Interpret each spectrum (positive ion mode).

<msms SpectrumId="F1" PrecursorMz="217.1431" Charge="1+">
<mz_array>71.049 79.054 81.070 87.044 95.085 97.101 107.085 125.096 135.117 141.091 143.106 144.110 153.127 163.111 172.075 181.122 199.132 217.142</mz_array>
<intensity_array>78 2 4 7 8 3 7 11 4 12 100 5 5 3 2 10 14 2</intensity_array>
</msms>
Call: C11H21O4+; most likely C11H20O4 as [M+H]+. No structure assigned. Elutes at 3.3 min.
Assigned peaks: 71.049 C4H7O+ | 81.070 C6H9+ | 87.044 C4H7O2+ | 95.085 C7H11+ | 107.085 C8H11+ | 125.096 C8H13O+ (C3H8O3 lost) | 141.091 C8H13O2+ (C3H8O2 lost) | 143.106 C8H15O2+ (C3H6O2 lost) | 153.127 C10H17O+ (CH2O2 + H2O lost) | 181.122 C11H17O2+ (2 H2O lost) | 199.132 C11H19O3+ (H2O lost) | 217.142 precursor

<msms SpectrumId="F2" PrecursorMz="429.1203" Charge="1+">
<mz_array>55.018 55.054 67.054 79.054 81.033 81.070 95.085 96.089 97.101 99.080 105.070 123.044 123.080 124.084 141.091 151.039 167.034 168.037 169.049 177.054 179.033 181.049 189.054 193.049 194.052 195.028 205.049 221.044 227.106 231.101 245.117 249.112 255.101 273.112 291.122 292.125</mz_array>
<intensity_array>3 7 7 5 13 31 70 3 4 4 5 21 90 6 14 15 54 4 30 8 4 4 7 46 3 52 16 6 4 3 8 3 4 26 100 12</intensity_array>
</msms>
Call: C19H25O9S+; most likely C19H24O9S as [M+H]+. No structure assigned. Class: Macrolides and analogues. Elutes at 3.2 min.
Assigned peaks: 55.054 C4H7+ | 67.054 C5H7+ | 79.054 C6H7+ | 81.033 C5H5O+ | 81.070 C6H9+ | 95.085 C7H11+ | 99.080 C6H11O+ | 105.070 C8H9+ | 123.044 C7H7O2+ | 123.080 C8H11O+ | 141.091 C8H13O2+ | 151.039 C8H7O3+ | 167.034 C8H7O4+ | 169.049 C8H9O4+ | 177.054 C10H9O3+ | 181.049 C9H9O4+ | 189.054 C11H9O3+ | 193.049 C10H9O4+ | 195.028 C9H7O5+ | 205.049 C11H9O4+ | 221.044 C11H9O5+ | 227.106 C15H15O2+ | 245.117 C15H17O3+ | 273.112 C16H17O4+ | 291.122 C16H19O5+

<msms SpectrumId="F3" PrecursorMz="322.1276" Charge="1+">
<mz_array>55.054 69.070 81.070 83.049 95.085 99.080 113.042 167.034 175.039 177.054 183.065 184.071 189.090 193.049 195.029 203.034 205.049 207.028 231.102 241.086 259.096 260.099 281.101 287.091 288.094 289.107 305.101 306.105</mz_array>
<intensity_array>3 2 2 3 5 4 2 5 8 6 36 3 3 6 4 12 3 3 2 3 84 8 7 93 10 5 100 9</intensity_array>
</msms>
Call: C16H20NO6+; most likely C16H16O6 as [M+NH4]+. No structure assigned. Elutes at 3.3 min.
Assigned peaks: 95.085 C7H11+ | 167.034 C8H7O4+ | 175.039 C10H7O3+ | 177.054 C10H9O3+ | 183.065 C9H11O4+ | 193.049 C10H9O4+ | 203.034 C11H7O4+ | 259.096 C15H15O4+ (CH5NO2 lost) | 281.101 C14H17O6+ (C2H3N lost) | 287.091 C16H15O5+ (H2O + NH3 lost) | 305.101 C16H17O6+ (NH3 lost)

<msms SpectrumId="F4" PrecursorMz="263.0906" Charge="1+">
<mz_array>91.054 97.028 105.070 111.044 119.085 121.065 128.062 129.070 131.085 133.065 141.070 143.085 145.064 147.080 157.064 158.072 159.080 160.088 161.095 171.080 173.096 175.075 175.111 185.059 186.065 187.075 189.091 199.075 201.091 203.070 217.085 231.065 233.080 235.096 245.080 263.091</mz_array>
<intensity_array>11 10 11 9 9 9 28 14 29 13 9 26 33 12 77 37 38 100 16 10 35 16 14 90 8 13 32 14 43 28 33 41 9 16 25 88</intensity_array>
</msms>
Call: The ion is C14H15O5+. Elutes at 3.3 min.
Assigned peaks: 91.054 C7H7+ | 97.028 C5H5O2+ | 105.070 C8H9+ | 111.044 C6H7O2+ | 119.085 C9H11+ | 121.065 C8H9O+ | 128.062 C10H8+• | 129.070 C10H9+ | 131.085 C10H11+ | 133.065 C9H9O+ | 141.070 C11H9+ | 143.085 C11H11+ | 145.064 C10H9O+ | 147.080 C10H11O+ | 157.064 C11H9O+ | 158.072 C11H10O+• | 159.080 C11H11O+ | 160.088 C11H12O+• | 161.095 C11H13O+ | 171.080 C12H11O+ (C2H4O4 lost) | 173.096 C12H13O+ (C2H2O4 lost) | 175.075 C11H11O2+ (C3H4O3 lost) | 175.111 C12H15O+ (C2O4 lost) | 185.059 C12H9O2+ (C2H6O3 lost) | 187.075 C12H11O2+ (C2H4O3 lost) | 189.091 C12H13O2+ (C2H2O3 lost) | 199.075 C13H11O2+ (CH2O2 + H2O lost) | 201.091 C13H13O2+ (CH2O3 lost) | 203.070 C12H11O3+ (C2H4O2 lost) | 217.085 C13H13O3+ (CH2O2 lost) | 231.065 C13H11O4+ (CH4O lost) | 233.080 C13H13O4+ (CH2O lost) | 235.096 C13H15O4+ (CO lost) | 245.080 C14H13O4+ (H2O lost) | 263.091 precursor
Chance of each structure for C14H14O5 [M+H]+: 6% COc1cc(C)c2c(c1)C1OC(=O)CC1(C)OC2=O | 5% COC(=O)C12CC(=O)OC1c1cc(OC)ccc1C2 | 5% CC=C1C(=O)OC23C=CC4C(OC)=COC(OC12)C43 (in silico) | 3% COC(=O)C1=CC2C=C(C)C1C1(CCC(=O)O1)C2=O | 81% not listed

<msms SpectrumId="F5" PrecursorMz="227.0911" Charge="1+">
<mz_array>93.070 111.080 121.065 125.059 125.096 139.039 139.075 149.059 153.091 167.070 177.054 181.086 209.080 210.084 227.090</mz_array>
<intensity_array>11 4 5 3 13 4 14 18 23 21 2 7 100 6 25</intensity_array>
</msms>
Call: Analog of 3-(4-methoxy-6-oxopyran-2-yl)butanoic acid (COc1cc(C(C)CC(=O)O)oc(=O)c1); mass difference +14.0157, +CH2. (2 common, 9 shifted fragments) That gives C11H14O5 ([M+H]+). The formula is firmer than the structure. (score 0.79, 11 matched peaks). Elutes at 3.3 min.
Assigned peaks: 93.070 C7H9+ | 111.080 C7H11O+ | 121.065 C8H9O+ | 125.059 C7H9O2+ | 125.096 C8H13O+ | 139.039 C7H7O3+ (C4H8O2 lost) | 139.075 C8H11O2+ (C3H4O3 lost) | 149.059 C9H9O2+ (C2H6O3 lost) | 153.091 C9H13O2+ (C2H2O3 lost) | 167.070 C9H11O3+ (C2H4O2 lost) | 181.086 C10H13O3+ (CH2O2 lost) | 209.080 C11H13O4+ (H2O lost) | 227.090 precursor

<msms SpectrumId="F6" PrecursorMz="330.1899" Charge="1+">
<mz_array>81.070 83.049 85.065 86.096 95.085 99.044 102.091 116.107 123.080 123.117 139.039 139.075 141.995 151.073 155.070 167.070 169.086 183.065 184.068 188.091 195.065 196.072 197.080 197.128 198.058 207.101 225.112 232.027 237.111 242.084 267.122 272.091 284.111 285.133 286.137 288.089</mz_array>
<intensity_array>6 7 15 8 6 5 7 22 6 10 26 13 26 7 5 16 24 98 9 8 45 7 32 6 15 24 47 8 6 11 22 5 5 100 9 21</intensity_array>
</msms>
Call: The ion is C16H28NO6+. Elutes at 3.2 min.
Assigned peaks: 81.070 C6H9+ | 83.049 C5H7O+ | 85.065 C5H9O+ | 95.085 C7H11+ | 99.044 C5H7O2+ | 123.080 C8H11O+ | 123.117 C9H15+ | 139.039 C7H7O3+ | 139.075 C8H11O2+ | 155.070 C8H11O3+ | 167.070 C9H11O3+ | 169.086 C9H13O3+ | 183.065 C9H11O4+ | 188.091 C8H14NO4+ | 197.080 C10H13O4+ | 225.112 C12H17O4+ | 237.111 C13H17O4+ (C3H11NO2 lost) | 267.122 C14H19O5+ (C2H9NO lost) | 285.133 C14H21O6+ (C2H7N lost)

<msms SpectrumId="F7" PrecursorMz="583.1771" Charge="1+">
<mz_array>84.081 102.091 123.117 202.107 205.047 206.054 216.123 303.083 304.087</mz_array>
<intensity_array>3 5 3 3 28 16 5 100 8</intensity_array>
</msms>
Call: The ion is C28H32NaO12+. Elutes at 3.2 min.
Assigned peaks: 205.047 C9H10NaO4+ | 206.054 C9H11NaO4+• | 303.083 C14H16NaO6+

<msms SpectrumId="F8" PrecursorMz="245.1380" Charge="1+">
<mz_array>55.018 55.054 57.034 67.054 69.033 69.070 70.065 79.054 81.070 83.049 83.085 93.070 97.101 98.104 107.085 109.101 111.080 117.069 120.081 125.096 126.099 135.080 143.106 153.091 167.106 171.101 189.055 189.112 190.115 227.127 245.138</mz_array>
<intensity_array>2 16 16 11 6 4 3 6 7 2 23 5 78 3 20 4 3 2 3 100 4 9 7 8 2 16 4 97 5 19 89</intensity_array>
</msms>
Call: Level 3: related to the [M+H]+ ion of Diethyl 2-methyl-3-oxosuccinate, CCOC(=O)C(=O)C(C)C(=O)OCC, with +C3H6 (+42.0470 Da). 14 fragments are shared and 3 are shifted. So [M+H]+ of C12H20O5. The formula is firmer than the structure. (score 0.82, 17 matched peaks). Elutes at 3.2 min.
Assigned peaks: 55.054 C4H7+ | 57.034 C3H5O+ | 67.054 C5H7+ | 69.033 C4H5O+ | 69.070 C5H9+ | 79.054 C6H7+ | 81.070 C6H9+ | 83.085 C6H11+ | 93.070 C7H9+ | 97.101 C7H13+ | 107.085 C8H11+ | 109.101 C8H13+ | 111.080 C7H11O+ | 125.096 C8H13O+ | 135.080 C9H11O+ | 153.091 C9H13O2+ (C3H8O3 lost) | 171.101 C9H15O3+ (C3H6O2 lost) | 189.112 C9H17O4+ (C3H4O lost) | 245.138 precursor

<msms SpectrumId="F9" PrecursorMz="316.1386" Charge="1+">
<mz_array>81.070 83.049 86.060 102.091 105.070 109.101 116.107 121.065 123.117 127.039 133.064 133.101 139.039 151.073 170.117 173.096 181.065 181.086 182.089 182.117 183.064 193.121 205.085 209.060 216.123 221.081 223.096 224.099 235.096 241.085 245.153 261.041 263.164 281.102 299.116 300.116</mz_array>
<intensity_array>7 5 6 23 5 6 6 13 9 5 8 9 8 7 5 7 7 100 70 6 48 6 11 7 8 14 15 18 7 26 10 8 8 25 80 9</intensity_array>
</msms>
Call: The ion is C14H22NO7+. Elutes at 3.2 min.
Assigned peaks: 81.070 C6H9+ | 83.049 C5H7O+ | 105.070 C8H9+ | 109.101 C8H13+ | 121.065 C8H9O+ | 123.117 C9H15+ | 127.039 C6H7O3+ | 133.064 C9H9O+ | 133.101 C10H13+ | 139.039 C7H7O3+ | 170.117 C9H16NO2+ | 173.096 C12H13O+ | 181.086 C10H13O3+ | 182.117 C10H16NO2+ | 183.064 C9H11O4+ | 193.121 C12H17O2+ | 205.085 C12H13O3+ | 216.123 C10H18NO4+ | 221.081 C12H13O4+ (C2H9NO3 lost) | 223.096 C12H15O4+ (C2H7NO3 lost) | 235.096 C13H15O4+ (CH7NO3 lost) | 281.102 C14H17O6+ (H2O + NH3 lost)

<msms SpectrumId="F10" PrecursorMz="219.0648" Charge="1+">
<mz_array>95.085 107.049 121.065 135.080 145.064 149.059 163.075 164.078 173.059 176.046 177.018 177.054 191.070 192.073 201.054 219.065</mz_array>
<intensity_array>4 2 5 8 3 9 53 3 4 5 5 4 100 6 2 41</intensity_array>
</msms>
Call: The ion is C12H11O4+. Elutes at 3.3 min.
Assigned peaks: 121.065 C8H9O+ (C4H2O3 lost) | 135.080 C9H11O+ (C3O3 lost) | 149.059 C9H9O2+ (C3H2O2 lost) | 163.075 C10H11O2+ (C2O2 lost) | 177.018 C9H5O4+ (C3H6 lost) | 191.070 C11H11O3+ (CO lost) | 219.065 precursor

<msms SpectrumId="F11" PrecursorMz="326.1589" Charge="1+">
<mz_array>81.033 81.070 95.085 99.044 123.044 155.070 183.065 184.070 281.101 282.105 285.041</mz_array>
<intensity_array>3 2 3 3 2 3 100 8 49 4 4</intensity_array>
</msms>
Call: The ion is C16H24NO6+. Elutes at 3.3 min.
Assigned peaks: 183.065 C9H11O4+ | 281.101 C14H17O6+ (C2H7N lost)

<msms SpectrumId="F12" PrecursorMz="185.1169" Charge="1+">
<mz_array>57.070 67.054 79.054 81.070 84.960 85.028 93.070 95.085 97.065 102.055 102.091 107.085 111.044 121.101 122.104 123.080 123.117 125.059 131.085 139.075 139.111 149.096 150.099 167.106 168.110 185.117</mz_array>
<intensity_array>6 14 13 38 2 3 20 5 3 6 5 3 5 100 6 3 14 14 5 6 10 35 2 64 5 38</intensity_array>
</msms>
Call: C10H17O3+; most likely C10H16O3 as [M+H]+. No structure assigned. Elutes at 3.2 min.
Assigned peaks: 57.070 C4H9+ | 67.054 C5H7+ | 79.054 C6H7+ | 81.070 C6H9+ | 93.070 C7H9+ (C3H8O3 lost) | 95.085 C7H11+ (C3H6O3 lost) | 111.044 C6H7O2+ (C4H10O lost) | 121.101 C9H13+ (CH2O2 + H2O lost) | 123.117 C9H15+ (CH2O3 lost) | 125.059 C7H9O2+ (C3H8O lost) | 131.085 C10H11+ (3 H2O lost) | 139.075 C8H11O2+ (C2H6O lost) | 139.111 C9H15O+ (CH2O2 lost) | 149.096 C10H13O+ (2 H2O lost) | 167.106 C10H15O2+ (H2O lost) | 185.117 precursor

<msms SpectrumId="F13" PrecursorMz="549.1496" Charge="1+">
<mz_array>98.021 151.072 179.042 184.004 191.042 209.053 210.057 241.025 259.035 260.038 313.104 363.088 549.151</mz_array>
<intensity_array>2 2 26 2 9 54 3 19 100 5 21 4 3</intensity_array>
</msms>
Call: No confident match or formula. Elutes at 3.2 min.

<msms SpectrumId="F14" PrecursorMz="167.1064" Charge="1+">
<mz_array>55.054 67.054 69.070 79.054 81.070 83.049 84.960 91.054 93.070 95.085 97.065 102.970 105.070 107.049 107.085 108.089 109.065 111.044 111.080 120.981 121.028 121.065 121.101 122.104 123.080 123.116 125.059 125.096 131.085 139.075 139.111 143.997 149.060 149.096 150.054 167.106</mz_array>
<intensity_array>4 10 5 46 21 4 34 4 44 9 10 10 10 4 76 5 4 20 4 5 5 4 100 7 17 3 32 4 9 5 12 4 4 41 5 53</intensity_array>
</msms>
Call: The ion is C10H15O2+. May be an in-source fragment. May be an in-source fragment of F12. Elutes at 3.3 min.
Assigned peaks: 67.054 C5H7+ | 69.070 C5H9+ (C5H6O2 lost) | 79.054 C6H7+ (C4H8O2 lost) | 81.070 C6H9+ (C4H6O2 lost) | 83.049 C5H7O+ (C5H8O lost) | 91.054 C7H7+ (C3H8O2 lost) | 93.070 C7H9+ (C3H6O2 lost) | 95.085 C7H11+ (C3H4O2 lost) | 97.065 C6H9O+ (C4H6O lost) | 105.070 C8H9+ (C2H6O2 lost) | 107.049 C7H7O+ (C3H8O lost) | 107.085 C8H11+ (C2H4O2 lost) | 109.065 C7H9O+ (C3H6O lost) | 111.044 C6H7O2+ (C4H8 lost) | 121.101 C9H13+ (CH2O2 lost) | 123.080 C8H11O+ (C2H4O lost) | 125.059 C7H9O2+ (C3H6 lost) | 131.085 C10H11+ (2 H2O lost) | 139.075 C8H11O2+ (C2H4 lost) | 139.111 C9H15O+ (CO lost) | 149.096 C10H13O+ (H2O lost) | 167.106 precursor

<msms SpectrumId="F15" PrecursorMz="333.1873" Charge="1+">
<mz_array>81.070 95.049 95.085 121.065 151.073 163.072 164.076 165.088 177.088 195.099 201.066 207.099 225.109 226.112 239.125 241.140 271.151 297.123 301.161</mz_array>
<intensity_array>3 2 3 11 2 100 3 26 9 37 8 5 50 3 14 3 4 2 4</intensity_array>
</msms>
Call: C12H25N6O5+; most likely C12H24N6O5 as [M+H]+. No structure assigned. Elutes at 3.3 min.
Assigned peaks: 121.065 C8H9O+ | 163.072 C6H7N6+ | 165.088 C6H9N6+ | 177.088 C7H9N6+ | 239.125 C9H15N6O2+ (C3H10O3 lost) | 271.151 C10H19N6O3+ (C2H6O2 lost)
Chance of each structure for C12H24N6O5 [M+H]+: 47% COCN(COC)c1nc(NCO)nc(N(COC)COC)n1 | 30% COCNc1nc(N(CO)COC)nc(N(COC)COC)n1 | 23% not listed

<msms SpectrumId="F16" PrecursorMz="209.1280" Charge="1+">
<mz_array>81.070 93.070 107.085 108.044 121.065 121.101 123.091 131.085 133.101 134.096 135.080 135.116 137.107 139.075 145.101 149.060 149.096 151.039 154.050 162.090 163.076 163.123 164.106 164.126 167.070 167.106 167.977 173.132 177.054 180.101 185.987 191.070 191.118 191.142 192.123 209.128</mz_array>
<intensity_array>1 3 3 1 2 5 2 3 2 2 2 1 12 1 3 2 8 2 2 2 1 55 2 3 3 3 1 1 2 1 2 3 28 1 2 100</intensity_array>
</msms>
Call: The ion is C11H17N2O2+. Elutes at 3.2 min.
Assigned peaks: 93.070 C7H9+ | 107.085 C8H11+ | 121.101 C9H13+ (C2H4N2O2 lost) | 131.085 C10H11+ (CH6N2O2 lost) | 134.096 C9H12N+ (C2H5NO2 lost) | 137.107 C8H13N2+ (C3H4O2 lost) | 149.096 C10H13O+ (CH4N2O lost) | 163.123 C10H15N2+ (CH2O2 lost) | 167.106 C10H15O2+ (CH2N2 lost) | 191.118 C11H15N2O+ (H2O lost) | 209.128 precursor

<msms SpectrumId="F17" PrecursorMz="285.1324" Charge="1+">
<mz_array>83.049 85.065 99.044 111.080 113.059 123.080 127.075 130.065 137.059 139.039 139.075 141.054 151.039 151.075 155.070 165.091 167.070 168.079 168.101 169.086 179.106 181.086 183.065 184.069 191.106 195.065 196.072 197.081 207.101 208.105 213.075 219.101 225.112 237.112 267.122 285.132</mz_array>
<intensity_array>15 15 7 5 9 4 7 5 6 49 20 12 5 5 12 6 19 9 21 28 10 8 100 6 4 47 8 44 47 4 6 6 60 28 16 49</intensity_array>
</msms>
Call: The ion is C14H21O6+. Elutes at 3.3 min.
Assigned peaks: 83.049 C5H7O+ | 85.065 C5H9O+ | 99.044 C5H7O2+ | 111.080 C7H11O+ | 113.059 C6H9O2+ | 123.080 C8H11O+ | 127.075 C7H11O2+ | 137.059 C8H9O2+ | 139.039 C7H7O3+ | 139.075 C8H11O2+ | 141.054 C7H9O3+ | 151.039 C8H7O3+ | 151.075 C9H11O2+ | 155.070 C8H11O3+ | 165.091 C10H13O2+ | 167.070 C9H11O3+ | 169.086 C9H13O3+ | 179.106 C11H15O2+ | 181.086 C10H13O3+ | 183.065 C9H11O4+ | 191.106 C12H15O2+ (C2H6O4 lost) | 195.065 C10H11O4+ (C4H10O2 lost) | 197.081 C10H13O4+ (C4H8O2 lost) | 207.101 C12H15O3+ (C2H6O3 lost) | 213.075 C10H13O5+ (C4H8O lost) | 219.101 C13H15O3+ (CH6O3 lost) | 225.112 C12H17O4+ (C2H4O2 lost) | 237.112 C13H17O4+ (CH4O2 lost) | 267.122 C14H19O5+ (H2O lost) | 285.132 precursor

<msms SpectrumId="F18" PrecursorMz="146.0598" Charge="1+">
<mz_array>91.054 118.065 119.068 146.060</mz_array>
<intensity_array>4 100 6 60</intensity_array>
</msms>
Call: The ion is C9H8NO+. Elutes at 3.3 min.
Assigned peaks: 118.065 C8H8N+ (CO lost) | 146.060 precursor

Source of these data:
Source: Alternaria
MS platform: Q Exactive
Time: 3 weeks
Extract: ethyl acetate
Method: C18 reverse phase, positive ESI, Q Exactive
Material: fungal culture extract
Title: Chemical and Genetic Fungal Diversity
Tags: LCMS, ALTERNARIA
